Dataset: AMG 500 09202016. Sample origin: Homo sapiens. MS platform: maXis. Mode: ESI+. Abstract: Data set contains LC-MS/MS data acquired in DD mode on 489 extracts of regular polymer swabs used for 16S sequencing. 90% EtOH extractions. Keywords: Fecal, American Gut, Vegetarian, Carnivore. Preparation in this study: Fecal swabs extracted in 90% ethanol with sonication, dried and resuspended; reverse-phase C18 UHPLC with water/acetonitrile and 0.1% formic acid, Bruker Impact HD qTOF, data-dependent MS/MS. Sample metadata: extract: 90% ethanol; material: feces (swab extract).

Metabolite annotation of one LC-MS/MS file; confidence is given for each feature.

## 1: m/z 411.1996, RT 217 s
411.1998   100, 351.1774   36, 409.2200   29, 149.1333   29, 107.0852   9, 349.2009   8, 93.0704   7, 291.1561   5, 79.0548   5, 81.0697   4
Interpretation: Ion C19H32NaO8+, likely [M+Na]+ of C19H32O8; structure open.
Fragment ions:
79.0548: C6H7+
81.0697: C6H9+
93.0704: C7H9+
107.0852: C8H11+
149.1333: C11H17+
291.1561: C15H24NaO4+
349.2009: C18H30NaO5+
351.1774: C17H28NaO6+
411.1998: C19H32NaO8+ precursor

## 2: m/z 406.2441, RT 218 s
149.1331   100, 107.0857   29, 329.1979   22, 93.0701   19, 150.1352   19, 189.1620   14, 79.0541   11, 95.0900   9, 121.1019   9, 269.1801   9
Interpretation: Ion C19H36NO8+, likely [M+NH4]+ of C19H32O8; structure open. Likely class: Carboxylic acids and derivatives.
Fragment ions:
79.0541: C6H7+
93.0701: C7H9+
107.0857: C8H11+
121.1019: C9H13+
149.1331: C11H17+
329.1979: C17H29O6+

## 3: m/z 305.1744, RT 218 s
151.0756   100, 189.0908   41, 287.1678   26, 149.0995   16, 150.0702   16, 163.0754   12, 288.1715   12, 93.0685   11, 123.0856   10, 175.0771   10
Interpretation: Composition C18H25O4+; not identified further.
Fragment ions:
151.0756: C9H11O2+
163.0754: C10H11O2+
189.0908: C12H13O2+

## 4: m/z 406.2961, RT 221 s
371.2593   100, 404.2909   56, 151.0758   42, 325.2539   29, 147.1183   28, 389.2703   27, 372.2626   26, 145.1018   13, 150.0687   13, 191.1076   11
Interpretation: Ion C24H40NO4+, likely [M+NH4]+ of C24H36O4; structure open. Likely class: Steroids and steroid derivatives.
Chance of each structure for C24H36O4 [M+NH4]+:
3,12-Diketocholanic acid, CC(CCC(=O)O)C1CCC2C3CCC4CC(=O)CCC4(C)C3CC(=O)C12C: 34%
3,7-Diketocholanic acid, CC(CCC(=O)O)C1CCC2C3C(=O)CC4CC(=O)CCC4(C)C3CCC12C: 10%
CC(CCCO)C1CCC2C3C(=O)CC4CC(=O)CCC4(C)C3CC(=O)C12C: 4%
CC(CCC(=O)O)C1CCC2C3CCC4CCCC(=O)C4(C)C3CC(=O)C12C: 4%
3,6-Diketocholanic acid, CC(CCC(=O)O)C1CCC2C3CC(=O)C4CC(=O)CCC4(C)C3CCC12C: 4%
other: 44%
Fragment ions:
145.1018: C11H13+
150.0687: C9H10O2+•
151.0758: C9H11O2+
191.1076: C12H15O2+
325.2539: C23H33O+
371.2593: C24H35O3+
389.2703: C24H37O4+

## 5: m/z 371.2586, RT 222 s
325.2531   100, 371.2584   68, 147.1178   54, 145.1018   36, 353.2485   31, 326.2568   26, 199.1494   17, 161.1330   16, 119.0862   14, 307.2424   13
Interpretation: Composition C24H35O3+; not identified further. Likely class: Steroids and steroid derivatives.
Fragment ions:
119.0862: C9H11+
145.1018: C11H13+
147.1178: C11H15+
161.1330: C12H17+
199.1494: C15H19+
307.2424: C23H31+
325.2531: C23H33O+
353.2485: C24H33O2+
371.2584: C24H35O3+ precursor

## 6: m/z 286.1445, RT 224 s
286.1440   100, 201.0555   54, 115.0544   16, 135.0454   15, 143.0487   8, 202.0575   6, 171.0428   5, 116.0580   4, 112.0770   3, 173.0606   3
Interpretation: Tentative: Piperine (C17H19NO3, [M+H]+), O=C(C=CC=Cc1ccc2c(c1)OCO2)N1CCCCC1, or a close isomer. Class: Alkaloids and derivatives.
Fragment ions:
112.0770: C6H10NO+
115.0544: C9H7+
135.0454: C8H7O2+
143.0487: C10H7O+
173.0606: C11H9O2+
201.0555: C12H9O3+
286.1440: C17H20NO3+ precursor

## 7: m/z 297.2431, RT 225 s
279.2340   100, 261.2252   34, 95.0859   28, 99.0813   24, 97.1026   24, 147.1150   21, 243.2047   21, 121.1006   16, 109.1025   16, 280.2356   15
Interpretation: Composition C18H33O3+; not identified further.
Fragment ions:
95.0859: C7H11+
99.0813: C6H11O+
109.1025: C8H13+
279.2340: C18H31O2+

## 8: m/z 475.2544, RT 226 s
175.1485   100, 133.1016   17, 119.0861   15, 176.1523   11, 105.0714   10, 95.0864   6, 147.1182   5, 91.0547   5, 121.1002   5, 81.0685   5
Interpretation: Formula C23H38O10 ([M+H]+), rings plus double bonds: 5. No structure assigned.
Fragment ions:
91.0547: C7H7+
95.0864: C7H11+
119.0861: C9H11+
133.1016: C10H13+
147.1182: C11H15+
175.1485: C13H19+

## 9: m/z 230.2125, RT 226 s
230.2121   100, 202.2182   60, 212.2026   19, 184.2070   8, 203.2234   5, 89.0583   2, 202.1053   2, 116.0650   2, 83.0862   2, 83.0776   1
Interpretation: Ion C13H28NO2+, likely [M+H]+ of C13H27NO2; structure open.
Fragment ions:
184.2070: C12H26N+
202.2182: C12H28NO+
212.2026: C13H26NO+
230.2121: C13H28NO2+ precursor

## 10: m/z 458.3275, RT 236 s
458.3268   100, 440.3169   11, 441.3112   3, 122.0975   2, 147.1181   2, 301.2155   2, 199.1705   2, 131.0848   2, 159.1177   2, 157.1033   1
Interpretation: Composition C28H44NO4+; not identified further.
Fragment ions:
122.0975: C8H12N+
147.1181: C11H15+
159.1177: C12H15+
199.1705: C12H23O2+
301.2155: C20H29O2+
440.3169: C28H42NO3+
458.3268: C28H44NO4+ precursor

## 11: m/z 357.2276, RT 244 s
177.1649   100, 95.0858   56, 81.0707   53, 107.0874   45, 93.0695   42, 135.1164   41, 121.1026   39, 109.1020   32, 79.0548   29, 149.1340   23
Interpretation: Ion C19H33O6+, likely [M+H]+ of C19H32O6; structure open.
Fragment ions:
79.0548: C6H7+
81.0707: C6H9+
93.0695: C7H9+
95.0858: C7H11+
109.1020: C8H13+
135.1164: C10H15+
149.1340: C11H17+
177.1649: C13H21+

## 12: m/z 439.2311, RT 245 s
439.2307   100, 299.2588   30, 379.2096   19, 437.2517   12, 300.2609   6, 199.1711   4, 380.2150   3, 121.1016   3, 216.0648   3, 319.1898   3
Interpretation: Ion C21H36NaO8+, likely [M+Na]+ of C21H36O8; structure open.
Fragment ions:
121.1016: C9H13+
199.1711: C12H23O2+
299.2588: C18H35O3+
379.2096: C19H32NaO6+
439.2307: C21H36NaO8+ precursor

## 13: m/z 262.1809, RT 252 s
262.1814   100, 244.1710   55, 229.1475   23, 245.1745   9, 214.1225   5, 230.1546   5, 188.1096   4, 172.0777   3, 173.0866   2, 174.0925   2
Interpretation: Ion C16H24NO2+, likely [M+H]+ of C16H23NO2; structure open.
Fragment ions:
214.1225: C14H16NO+
229.1475: C15H19NO+•
230.1546: C15H20NO+
244.1710: C16H22NO+
262.1814: C16H24NO2+ precursor

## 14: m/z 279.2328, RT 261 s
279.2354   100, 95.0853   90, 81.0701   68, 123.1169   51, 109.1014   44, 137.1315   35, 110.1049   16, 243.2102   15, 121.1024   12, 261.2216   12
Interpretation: Unknown.

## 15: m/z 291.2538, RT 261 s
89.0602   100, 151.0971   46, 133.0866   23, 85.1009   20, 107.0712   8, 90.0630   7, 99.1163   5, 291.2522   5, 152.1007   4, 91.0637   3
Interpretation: Ion C16H35O4+, likely [M+H]+ of C16H34O4; structure open. Likely class: Organooxygen compounds.
Chance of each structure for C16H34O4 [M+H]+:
2-[2-(2-decoxyethoxy)ethoxy]ethanol, CCCCCCCCCCOCCOCCOCCO: 30%
2-[2-[2-(8-methylnonoxy)ethoxy]ethoxy]ethanol, CC(C)CCCCCCCOCCOCCOCCO: 16%
2-[2-[2-(7-methylnonoxy)ethoxy]ethoxy]ethanol, CCC(C)CCCCCCOCCOCCOCCO: 6%
2-[2-[2-(3-methylnonoxy)ethoxy]ethoxy]ethanol, CCCCCCC(C)CCOCCOCCOCCO: 6%
other: 42%
Fragment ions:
85.1009: C6H13+
99.1163: C7H15+
107.0712: C4H11O3+
151.0971: C6H15O4+
291.2522: C16H35O4+ precursor

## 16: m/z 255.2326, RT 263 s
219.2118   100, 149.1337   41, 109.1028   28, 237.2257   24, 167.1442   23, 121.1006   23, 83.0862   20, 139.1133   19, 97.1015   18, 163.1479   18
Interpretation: Composition C16H31O2+; not identified further.
Fragment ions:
83.0862: C6H11+
97.1015: C7H13+
121.1006: C9H13+
167.1442: C11H19O+
219.2118: C16H27+

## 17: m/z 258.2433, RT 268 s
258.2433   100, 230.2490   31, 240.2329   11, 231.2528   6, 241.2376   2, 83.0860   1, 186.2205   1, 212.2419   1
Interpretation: Ion C15H32NO2+, likely [M+H]+ of C15H31NO2; structure open.
Fragment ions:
83.0860: C6H11+
230.2490: C14H32NO+
240.2329: C15H30NO+
258.2433: C15H32NO2+ precursor

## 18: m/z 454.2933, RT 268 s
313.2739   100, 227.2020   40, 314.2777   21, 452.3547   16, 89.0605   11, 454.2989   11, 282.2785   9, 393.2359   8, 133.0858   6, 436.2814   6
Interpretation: LPE 16:0, C21H44NO7P, [M+H]+; lysophosphatidylethanolamine by its class-specific fragments. Branching and the place of the chain on the backbone are not determined.
Fragment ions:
89.0605: C4H9O2+
133.0858: C6H13O3+
227.2020: C14H27O2+
282.2785: C18H36NO+
313.2739: C19H37O3+
436.2814: C21H43NO6P+
454.2989: C21H45NO7P+ precursor

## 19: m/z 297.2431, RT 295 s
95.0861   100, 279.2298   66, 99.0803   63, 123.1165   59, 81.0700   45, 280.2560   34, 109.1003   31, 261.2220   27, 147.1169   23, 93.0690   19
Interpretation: Composition C18H33O3+; not identified further.
Fragment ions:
81.0700: C6H9+
95.0861: C7H11+
99.0803: C6H11O+
123.1165: C9H15+
147.1169: C11H15+
261.2220: C18H29O+

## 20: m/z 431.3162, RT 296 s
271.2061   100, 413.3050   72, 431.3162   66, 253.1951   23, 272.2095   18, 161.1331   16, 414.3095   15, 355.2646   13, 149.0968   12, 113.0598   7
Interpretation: Composition C27H43O4+; not identified further.
Fragment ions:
113.0598: C6H9O2+
149.0968: C10H13O+
161.1331: C12H17+
253.1951: C19H25+
271.2061: C19H27O+
355.2646: C24H35O2+
413.3050: C27H41O3+
431.3162: C27H43O4+ precursor

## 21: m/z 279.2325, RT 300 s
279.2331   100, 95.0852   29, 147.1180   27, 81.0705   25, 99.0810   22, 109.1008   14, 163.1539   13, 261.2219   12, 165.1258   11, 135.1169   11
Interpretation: Composition C18H31O2+; not identified further.
Fragment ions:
81.0705: C6H9+
95.0852: C7H11+
99.0810: C6H11O+
109.1008: C8H13+
135.1169: C10H15+
147.1180: C11H15+
261.2219: C18H29O+
279.2331: C18H31O2+ precursor

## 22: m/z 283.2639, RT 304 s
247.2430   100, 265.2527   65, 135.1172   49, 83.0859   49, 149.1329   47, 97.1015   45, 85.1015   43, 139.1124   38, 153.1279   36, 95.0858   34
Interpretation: Composition C18H35O2+; not identified further.
Fragment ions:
83.0859: C6H11+
85.1015: C6H13+
95.0858: C7H11+
97.1015: C7H13+
135.1172: C10H15+
139.1124: C9H15O+
149.1329: C11H17+
153.1279: C10H17O+
247.2430: C18H31+
265.2527: C18H33O+

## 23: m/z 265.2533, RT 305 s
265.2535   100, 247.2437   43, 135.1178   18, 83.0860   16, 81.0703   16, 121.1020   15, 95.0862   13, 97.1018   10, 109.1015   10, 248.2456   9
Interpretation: Composition C18H33O+; not identified further. Likely class: Fatty Acyls.
Fragment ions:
81.0703: C6H9+
83.0860: C6H11+
95.0862: C7H11+
97.1018: C7H13+
109.1015: C8H13+
121.1020: C9H13+
135.1178: C10H15+
247.2437: C18H31+
265.2535: C18H33O+ precursor

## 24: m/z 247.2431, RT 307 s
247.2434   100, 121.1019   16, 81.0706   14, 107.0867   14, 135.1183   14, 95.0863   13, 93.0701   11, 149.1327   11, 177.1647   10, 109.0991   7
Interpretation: Composition C18H31+; not identified further.
Fragment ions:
81.0706: C6H9+
93.0701: C7H9+
95.0863: C7H11+
107.0867: C8H11+
121.1019: C9H13+
149.1327: C11H17+
177.1647: C13H21+
247.2434: C18H31+ precursor

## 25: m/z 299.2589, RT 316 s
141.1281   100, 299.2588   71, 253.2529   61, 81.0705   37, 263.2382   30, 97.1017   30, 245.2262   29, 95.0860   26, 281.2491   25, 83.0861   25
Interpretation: Composition C18H35O3+; not identified further. Likely class: Fatty Acyls.
Fragment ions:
81.0705: C6H9+
83.0861: C6H11+
95.0860: C7H11+
97.1017: C7H13+
141.1281: C9H17O+
245.2262: C18H29+
253.2529: C17H33O+
263.2382: C18H31O+
281.2491: C18H33O2+
299.2588: C18H35O3+ precursor

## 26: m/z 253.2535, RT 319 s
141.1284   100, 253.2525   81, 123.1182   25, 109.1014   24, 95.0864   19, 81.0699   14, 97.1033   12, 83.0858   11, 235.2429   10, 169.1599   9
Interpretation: Composition C17H33O+; not identified further. Possibly an in-source product of 25.
Fragment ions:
81.0699: C6H9+
83.0858: C6H11+
95.0864: C7H11+
109.1014: C8H13+
123.1182: C9H15+
141.1284: C9H17O+
169.1599: C11H21O+
235.2429: C17H31+
253.2525: C17H33O+ precursor

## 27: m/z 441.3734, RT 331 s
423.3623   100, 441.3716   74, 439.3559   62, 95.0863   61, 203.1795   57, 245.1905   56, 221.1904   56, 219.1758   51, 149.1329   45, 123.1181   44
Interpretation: Composition C30H49O2+; not identified further. Likely class: Prenol lipids.
Fragment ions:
95.0863: C7H11+
123.1181: C9H15+
149.1329: C11H17+
203.1795: C15H23+
219.1758: C15H23O+
221.1904: C15H25O+
245.1905: C17H25O+
423.3623: C30H47O+
441.3716: C30H49O2+ precursor

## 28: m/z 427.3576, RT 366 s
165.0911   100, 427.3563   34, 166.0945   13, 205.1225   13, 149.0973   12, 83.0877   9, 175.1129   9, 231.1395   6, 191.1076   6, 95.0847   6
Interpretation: Composition C29H47O2+; not identified further. Likely class: Prenol lipids.
Chance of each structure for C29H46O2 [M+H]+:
CC(C)=CCCC(C)=CCCC(C)CCCC1(C)CCc2c(C)c(O)c(C)c(C)c2O1: 36%
other: 64%
Fragment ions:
149.0973: C10H13O+
165.0911: C10H13O2+
175.1129: C12H15O+
191.1076: C12H15O2+
205.1225: C13H17O2+
231.1395: C15H19O2+
427.3563: C29H47O2+ precursor

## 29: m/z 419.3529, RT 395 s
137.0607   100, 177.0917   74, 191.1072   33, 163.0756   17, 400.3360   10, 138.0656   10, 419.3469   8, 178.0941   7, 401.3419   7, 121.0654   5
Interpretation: Composition C27H47O3+; not identified further. Likely class: Prenol lipids.
Fragment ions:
121.0654: C8H9O+
137.0607: C8H9O2+
163.0756: C10H11O2+
177.0917: C11H13O2+
191.1072: C12H15O2+
400.3360: C27H44O2+•
401.3419: C27H45O2+

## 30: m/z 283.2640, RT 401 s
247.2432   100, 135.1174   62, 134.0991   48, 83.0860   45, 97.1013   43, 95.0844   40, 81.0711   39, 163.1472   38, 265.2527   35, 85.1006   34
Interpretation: Composition C18H35O2+; not identified further.
Fragment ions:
81.0711: C6H9+
83.0860: C6H11+
85.1006: C6H13+
97.1013: C7H13+
135.1174: C10H15+
247.2432: C18H31+
265.2527: C18H33O+

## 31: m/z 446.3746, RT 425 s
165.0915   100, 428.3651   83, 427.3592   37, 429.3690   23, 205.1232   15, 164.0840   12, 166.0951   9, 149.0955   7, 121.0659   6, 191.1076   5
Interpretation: Formula only (level 4): C27H47N3O2, [M+H]+.
Fragment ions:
121.0659: C8H9O+
164.0840: C10H12O2+•
165.0915: C10H13O2+
191.1076: C12H15O2+
205.1232: C13H17O2+
427.3592: C27H45N3O+•
428.3651: C27H46N3O+

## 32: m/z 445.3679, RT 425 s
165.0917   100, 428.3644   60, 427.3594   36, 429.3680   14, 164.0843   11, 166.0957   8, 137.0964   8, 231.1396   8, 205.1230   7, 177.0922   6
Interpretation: Composition C29H49O3+; not identified further. Likely class: Prenol lipids.
Fragment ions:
137.0964: C9H13O+
164.0843: C10H12O2+•
165.0917: C10H13O2+
177.0922: C11H13O2+
205.1230: C13H17O2+
231.1396: C15H19O2+
427.3594: C29H47O2+
428.3644: C29H48O2+•

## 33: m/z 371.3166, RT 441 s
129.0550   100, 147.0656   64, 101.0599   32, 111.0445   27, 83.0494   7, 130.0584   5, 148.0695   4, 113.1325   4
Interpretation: C22H42O4, seen as [M+H]+. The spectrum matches Di(2-ethylhexyl) adipate, C(C)CCC(CC)COC(=O)CCCCC(=O)OCC(CC)CCCC (MSI level 2). Class: Fatty Acyls.
Fragment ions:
101.0599: C5H9O2+
111.0445: C6H7O2+
129.0550: C6H9O3+
147.0656: C6H11O4+

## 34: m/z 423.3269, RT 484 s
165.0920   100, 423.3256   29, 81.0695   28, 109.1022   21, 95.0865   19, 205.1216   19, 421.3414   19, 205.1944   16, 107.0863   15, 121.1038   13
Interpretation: Composition C29H43O2+; not identified further.
Chance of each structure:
Vatiquinone, CC(C)=CCCC(C)=CCCC(C)=CCCC(C)(O)CCC1=C(C)C(=O)C(C)=C(C)C1=O as [M+H-H2O]+: 30%
CC(C)=CCCC(C)=CC=CC(C)=CCCC1(C)CCc2c(C)c(O)c(C)c(C)c2O1 as [M+H]+: 10%
other: 60%
Fragment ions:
81.0695: C6H9+
95.0865: C7H11+
107.0863: C8H11+
109.1022: C8H13+
165.0920: C10H13O2+
423.3256: C29H43O2+ precursor

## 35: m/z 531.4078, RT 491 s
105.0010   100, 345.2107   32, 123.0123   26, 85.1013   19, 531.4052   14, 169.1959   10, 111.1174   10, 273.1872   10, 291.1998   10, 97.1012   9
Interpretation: [M+H]+ of C30H58O5S; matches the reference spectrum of CCCCCCCCCCCCOC(=O)CCSCCC(=O)OCCCCCCC(O)CCCCC. The spectrum does not place double bonds or branches.
Fragment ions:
85.1013: C6H13+
97.1012: C7H13+
105.0010: C3H5O2S+
111.1174: C8H15+
123.0123: C3H7O3S+
169.1959: C12H25+
273.1872: C18H25O2+
291.1998: C15H31O3S+
345.2107: C18H33O4S+
531.4052: C30H59O5S+ precursor

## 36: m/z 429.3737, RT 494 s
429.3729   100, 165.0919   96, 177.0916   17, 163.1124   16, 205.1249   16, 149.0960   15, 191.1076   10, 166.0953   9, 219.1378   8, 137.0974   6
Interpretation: Composition C29H49O2+; not identified further. Likely class: Prenol lipids.
Chance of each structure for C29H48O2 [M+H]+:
Cc1c(C)c2c(c(C)c1O)CCC(C)(C=CCC(C)CCCC(C)CCCC(C)C)O2: 26%
other: 74%
Fragment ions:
137.0974: C9H13O+
149.0960: C10H13O+
163.1124: C11H15O+
165.0919: C10H13O2+
177.0916: C11H13O2+
191.1076: C12H15O2+
219.1378: C14H19O2+
429.3729: C29H49O2+ precursor

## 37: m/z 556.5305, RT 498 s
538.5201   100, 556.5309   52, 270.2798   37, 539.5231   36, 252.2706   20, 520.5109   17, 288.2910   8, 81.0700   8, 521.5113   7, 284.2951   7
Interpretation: Ion C34H70NO4+, likely [M+H]+ of C34H69NO4; structure open. Likely class: Sphingolipids.
Fragment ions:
81.0700: C6H9+
252.2706: C17H34N+
270.2798: C17H36NO+
284.2951: C18H38NO+
288.2910: C17H38NO2+
520.5109: C34H66NO2+
538.5201: C34H68NO3+
556.5309: C34H70NO4+ precursor

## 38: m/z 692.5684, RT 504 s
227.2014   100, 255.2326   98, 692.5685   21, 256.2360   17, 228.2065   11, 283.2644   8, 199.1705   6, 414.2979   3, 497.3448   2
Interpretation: Ion C38H78NO9+, likely [M+NH4]+ of C38H74O9; structure open.
Chance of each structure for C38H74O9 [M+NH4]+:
CCCCCCCCCCCCCC(=O)OCCOCCOCCOCCOCCOCCOC(=O)CCCCCCCCCCC (in silico): 22%
other: 78%
Fragment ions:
199.1705: C12H23O2+
227.2014: C14H27O2+
255.2326: C16H31O2+
283.2644: C18H35O2+
692.5685: C38H78NO9+ precursor
